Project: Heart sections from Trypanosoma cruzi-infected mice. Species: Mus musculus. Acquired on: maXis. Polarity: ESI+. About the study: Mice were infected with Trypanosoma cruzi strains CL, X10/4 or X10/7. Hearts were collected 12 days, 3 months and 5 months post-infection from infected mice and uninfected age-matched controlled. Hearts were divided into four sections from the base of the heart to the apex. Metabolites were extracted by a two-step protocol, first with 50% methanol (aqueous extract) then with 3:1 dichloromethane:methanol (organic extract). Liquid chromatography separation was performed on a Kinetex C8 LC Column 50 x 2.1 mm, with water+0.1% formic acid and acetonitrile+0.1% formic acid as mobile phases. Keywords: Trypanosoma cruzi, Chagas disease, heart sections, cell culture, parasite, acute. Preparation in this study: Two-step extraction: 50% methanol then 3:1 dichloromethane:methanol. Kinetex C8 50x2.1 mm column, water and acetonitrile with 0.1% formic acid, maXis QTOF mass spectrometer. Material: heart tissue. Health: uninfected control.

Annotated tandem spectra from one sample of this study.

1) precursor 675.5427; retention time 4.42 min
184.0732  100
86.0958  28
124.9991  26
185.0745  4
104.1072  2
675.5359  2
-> Level 3: SM 32:1;O2 | C37H75N2O6P | [M+H]+.
Fragment ions: m/z 675.5359 C37H76N2O6P+ precursor; m/z 86.0958 C5H12N+

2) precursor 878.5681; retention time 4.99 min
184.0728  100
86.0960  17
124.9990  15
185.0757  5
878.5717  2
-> Lipid: PC 44:12 (C52H80NO8P, [M+H]+).
Fragment ions: m/z 878.5717 C52H81NO8P+ precursor; m/z 86.0960 C5H12N+

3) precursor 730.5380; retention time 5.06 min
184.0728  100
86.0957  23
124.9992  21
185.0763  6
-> PC 32:2, C40H76NO8P, [M+H]+; phosphatidylcholine by its class-specific fragments. Sum composition; the individual chains are not resolved.
Fragment ions: m/z 86.0957 C5H12N+

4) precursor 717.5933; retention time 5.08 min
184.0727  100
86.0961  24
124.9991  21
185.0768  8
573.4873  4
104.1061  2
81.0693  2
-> SM 35:1;O2, C40H81N2O6P, [M+H]+; sphingomyelin by its class-specific fragments.
Fragment ions: m/z 86.0961 C5H12N+

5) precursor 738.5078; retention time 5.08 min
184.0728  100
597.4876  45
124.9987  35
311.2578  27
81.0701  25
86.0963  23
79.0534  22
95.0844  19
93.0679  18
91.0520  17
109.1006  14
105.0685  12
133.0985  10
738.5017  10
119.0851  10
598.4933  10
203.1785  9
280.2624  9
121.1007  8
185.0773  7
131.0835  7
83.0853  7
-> The ion is C41H73NO8P+.
Fragment ions: m/z 738.5017 C41H73NO8P+ precursor; m/z 597.4876 C39H65O4+; m/z 311.2578 C19H35O3+; m/z 280.2624 C18H34NO+; m/z 203.1785 C15H23+; m/z 131.0835 C10H11+; m/z 121.1007 C9H13+; m/z 119.0851 C9H11+; m/z 109.1006 C8H13+; m/z 105.0685 C8H9+; m/z 95.0844 C7H11+; m/z 93.0679 C7H9+; m/z 86.0963 C5H12N+; m/z 83.0853 C6H11+; m/z 81.0701 C6H9+; m/z 79.0534 C6H7+

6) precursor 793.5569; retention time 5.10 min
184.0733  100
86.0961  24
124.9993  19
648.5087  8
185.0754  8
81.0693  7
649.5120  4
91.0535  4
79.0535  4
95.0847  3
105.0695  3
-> No confident match or formula.

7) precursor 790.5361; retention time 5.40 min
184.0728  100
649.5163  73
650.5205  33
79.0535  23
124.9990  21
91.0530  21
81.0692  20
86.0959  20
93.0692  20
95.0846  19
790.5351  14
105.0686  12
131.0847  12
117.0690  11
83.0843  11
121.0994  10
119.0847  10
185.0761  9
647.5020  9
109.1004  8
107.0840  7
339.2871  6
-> The ion is C45H77NO8P+. Likely class: Glycerophospholipids.
Fragment ions: m/z 790.5351 C45H77NO8P+ precursor; m/z 649.5163 C43H69O4+; m/z 339.2871 C21H39O3+; m/z 131.0847 C10H11+; m/z 121.0994 C9H13+; m/z 119.0847 C9H11+; m/z 117.0690 C9H9+; m/z 109.1004 C8H13+; m/z 107.0840 C8H11+; m/z 105.0686 C8H9+; m/z 95.0846 C7H11+; m/z 93.0692 C7H9+; m/z 91.0530 C7H7+; m/z 86.0959 C5H12N+; m/z 83.0843 C6H11+; m/z 81.0692 C6H9+; m/z 79.0535 C6H7+

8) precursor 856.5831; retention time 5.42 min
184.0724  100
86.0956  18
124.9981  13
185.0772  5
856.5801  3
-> [M+H]+ of PC 42:9, C50H82NO8P (rule-based lipid annotation). Sum composition; the individual chains are not resolved.
Fragment ions: m/z 856.5801 C50H83NO8P+ precursor; m/z 86.0956 C5H12N+

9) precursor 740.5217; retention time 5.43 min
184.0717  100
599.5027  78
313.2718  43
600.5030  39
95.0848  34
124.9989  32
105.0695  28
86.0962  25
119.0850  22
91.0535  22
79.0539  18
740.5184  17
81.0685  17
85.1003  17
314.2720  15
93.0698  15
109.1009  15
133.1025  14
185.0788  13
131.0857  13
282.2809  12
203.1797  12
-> The ion is C41H75NO8P+.
Fragment ions: m/z 740.5184 C41H75NO8P+ precursor; m/z 600.5030 C35H71NO4P+; m/z 599.5027 C39H67O4+; m/z 313.2718 C19H37O3+; m/z 203.1797 C15H23+; m/z 185.0788 C9H13O4+; m/z 131.0857 C10H11+; m/z 119.0850 C9H11+; m/z 109.1009 C8H13+; m/z 105.0695 C8H9+; m/z 95.0848 C7H11+; m/z 93.0698 C7H9+; m/z 91.0535 C7H7+; m/z 86.0962 C5H12N+; m/z 85.1003 C6H13+; m/z 81.0685 C6H9+; m/z 79.0539 C6H7+

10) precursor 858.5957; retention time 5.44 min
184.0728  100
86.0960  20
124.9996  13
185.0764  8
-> phosphatidylcholine; PC 42:8; C50H84NO8P; [M+H]+. Sum composition; the individual chains are not resolved.
Fragment ions: m/z 86.0960 C5H12N+

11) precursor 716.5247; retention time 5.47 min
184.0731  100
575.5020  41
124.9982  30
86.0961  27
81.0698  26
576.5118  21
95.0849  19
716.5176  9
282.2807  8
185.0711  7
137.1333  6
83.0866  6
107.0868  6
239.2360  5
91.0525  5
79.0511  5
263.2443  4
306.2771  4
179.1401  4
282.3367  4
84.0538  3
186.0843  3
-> The ion is C39H75NO8P+.
Fragment ions: m/z 716.5176 C39H75NO8P+ precursor; m/z 575.5020 C37H67O4+; m/z 306.2771 C20H36NO+; m/z 239.2360 C16H31O+; m/z 137.1333 C10H17+; m/z 95.0849 C7H11+; m/z 91.0525 C7H7+; m/z 86.0961 C5H12N+; m/z 83.0866 C6H11+; m/z 81.0698 C6H9+

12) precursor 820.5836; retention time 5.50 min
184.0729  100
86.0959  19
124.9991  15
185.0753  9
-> The ion is C47H83NO8P+.
Fragment ions: m/z 86.0959 C5H12N+

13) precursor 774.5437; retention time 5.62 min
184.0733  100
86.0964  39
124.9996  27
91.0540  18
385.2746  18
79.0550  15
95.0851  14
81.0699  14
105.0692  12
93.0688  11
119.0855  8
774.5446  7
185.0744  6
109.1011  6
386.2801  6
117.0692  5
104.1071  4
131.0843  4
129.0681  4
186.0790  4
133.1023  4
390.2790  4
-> The ion is C45H77NO7P+. Likely class: Glycerophospholipids.
Fragment ions: m/z 774.5446 C45H77NO7P+ precursor; m/z 119.0855 C9H11+; m/z 117.0692 C9H9+; m/z 109.1011 C8H13+; m/z 105.0692 C8H9+; m/z 104.1071 C5H14NO+; m/z 95.0851 C7H11+; m/z 93.0688 C7H9+; m/z 91.0540 C7H7+; m/z 86.0964 C5H12N+; m/z 81.0699 C6H9+; m/z 79.0550 C6H7+

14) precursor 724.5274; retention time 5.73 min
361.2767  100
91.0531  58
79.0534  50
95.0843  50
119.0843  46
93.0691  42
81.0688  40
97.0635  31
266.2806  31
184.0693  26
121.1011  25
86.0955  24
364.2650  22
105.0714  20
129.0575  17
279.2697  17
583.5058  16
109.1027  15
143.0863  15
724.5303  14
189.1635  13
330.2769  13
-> The ion is C41H75NO7P+. Likely class: Glycerophospholipids.
Fragment ions: m/z 724.5303 C41H75NO7P+ precursor; m/z 583.5058 C39H67O3+; m/z 330.2769 C22H36NO+; m/z 266.2806 C18H36N+; m/z 189.1635 C14H21+; m/z 143.0863 C11H11+; m/z 121.1011 C9H13+; m/z 119.0843 C9H11+; m/z 97.0635 C6H9O+; m/z 95.0843 C7H11+; m/z 93.0691 C7H9+; m/z 91.0531 C7H7+; m/z 86.0955 C5H12N+; m/z 81.0688 C6H9+; m/z 79.0534 C6H7+

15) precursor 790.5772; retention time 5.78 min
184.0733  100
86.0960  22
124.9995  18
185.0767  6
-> Level 3: PC O-38:7 | C46H80NO7P | [M+H]+.
Fragment ions: m/z 86.0960 C5H12N+

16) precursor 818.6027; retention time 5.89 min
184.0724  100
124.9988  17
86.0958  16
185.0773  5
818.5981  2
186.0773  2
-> Lipid: PC O-40:7 (C48H84NO7P, [M+H]+).
Fragment ions: m/z 818.5981 C48H85NO7P+ precursor; m/z 86.0958 C5H12N+

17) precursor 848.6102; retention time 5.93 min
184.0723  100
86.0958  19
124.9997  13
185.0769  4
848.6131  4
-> The ion is C49H87NO8P+.
Fragment ions: m/z 848.6131 C49H87NO8P+ precursor; m/z 86.0958 C5H12N+

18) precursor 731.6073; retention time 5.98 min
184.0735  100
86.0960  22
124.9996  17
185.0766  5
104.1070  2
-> [M+H]+ of SM 36:1;O2, C41H83N2O6P (rule-based lipid annotation). Sum composition; the individual chains are not resolved.
Fragment ions: m/z 86.0960 C5H12N+

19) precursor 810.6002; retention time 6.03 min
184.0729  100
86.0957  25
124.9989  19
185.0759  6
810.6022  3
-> Fragments are those of a phosphatidylcholine. Mass fits PC 38:4, C46H84NO8P, as [M+H]+.
Fragment ions: m/z 810.6022 C46H85NO8P+ precursor; m/z 86.0957 C5H12N+

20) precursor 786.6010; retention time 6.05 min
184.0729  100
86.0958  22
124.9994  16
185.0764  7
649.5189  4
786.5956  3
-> PC 36:2, C44H84NO8P, [M+H]+; phosphatidylcholine by its class-specific fragments.
Fragment ions: m/z 86.0958 C5H12N+

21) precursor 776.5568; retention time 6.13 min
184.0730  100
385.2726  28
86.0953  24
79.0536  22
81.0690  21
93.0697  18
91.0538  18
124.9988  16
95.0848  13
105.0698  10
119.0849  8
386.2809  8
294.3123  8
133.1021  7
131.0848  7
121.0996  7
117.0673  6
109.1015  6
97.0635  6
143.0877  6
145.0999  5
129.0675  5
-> The ion is C45H79NO7P+.
Fragment ions: m/z 294.3123 C20H40N+; m/z 145.0999 C11H13+; m/z 131.0848 C10H11+; m/z 129.0675 C10H9+; m/z 121.0996 C9H13+; m/z 119.0849 C9H11+; m/z 109.1015 C8H13+; m/z 105.0698 C8H9+; m/z 97.0635 C6H9O+; m/z 95.0848 C7H11+; m/z 93.0697 C7H9+; m/z 91.0538 C7H7+; m/z 86.0953 C5H12N+; m/z 81.0690 C6H9+; m/z 79.0536 C6H7+

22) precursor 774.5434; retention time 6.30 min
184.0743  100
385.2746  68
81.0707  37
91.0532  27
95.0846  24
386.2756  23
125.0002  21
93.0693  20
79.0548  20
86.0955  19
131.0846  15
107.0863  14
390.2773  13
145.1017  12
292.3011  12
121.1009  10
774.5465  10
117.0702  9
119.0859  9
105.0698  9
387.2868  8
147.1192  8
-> The ion is C45H77NO7P+.
Fragment ions: m/z 774.5465 C45H77NO7P+ precursor; m/z 387.2868 C25H39O3+; m/z 292.3011 C20H38N+; m/z 145.1017 C11H13+; m/z 131.0846 C10H11+; m/z 121.1009 C9H13+; m/z 119.0859 C9H11+; m/z 117.0702 C9H9+; m/z 107.0863 C8H11+; m/z 105.0698 C8H9+; m/z 95.0846 C7H11+; m/z 93.0693 C7H9+; m/z 91.0532 C7H7+; m/z 86.0955 C5H12N+; m/z 81.0707 C6H9+; m/z 79.0548 C6H7+

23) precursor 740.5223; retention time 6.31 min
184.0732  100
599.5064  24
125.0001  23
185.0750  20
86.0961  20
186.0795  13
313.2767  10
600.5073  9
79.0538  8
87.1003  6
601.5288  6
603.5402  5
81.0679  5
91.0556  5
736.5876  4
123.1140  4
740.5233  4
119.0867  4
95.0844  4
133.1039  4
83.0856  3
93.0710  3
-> The ion is C41H75NO8P+.
Fragment ions: m/z 740.5233 C41H75NO8P+ precursor; m/z 86.0961 C5H12N+; m/z 81.0679 C6H9+; m/z 79.0538 C6H7+

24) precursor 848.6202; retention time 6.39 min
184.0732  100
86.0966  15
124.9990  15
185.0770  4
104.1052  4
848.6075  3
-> Likely formula C49H86NO8P ([M+H]+, ion C49H87NO8P+). Likely class: Glycerophospholipids.
Fragment ions: m/z 848.6075 C49H87NO8P+ precursor; m/z 86.0966 C5H12N+

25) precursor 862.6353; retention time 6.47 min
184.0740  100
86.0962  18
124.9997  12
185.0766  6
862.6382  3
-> [M+H]+ of PC 42:6, C50H88NO8P (rule-based lipid annotation).
Fragment ions: m/z 86.0962 C5H12N+
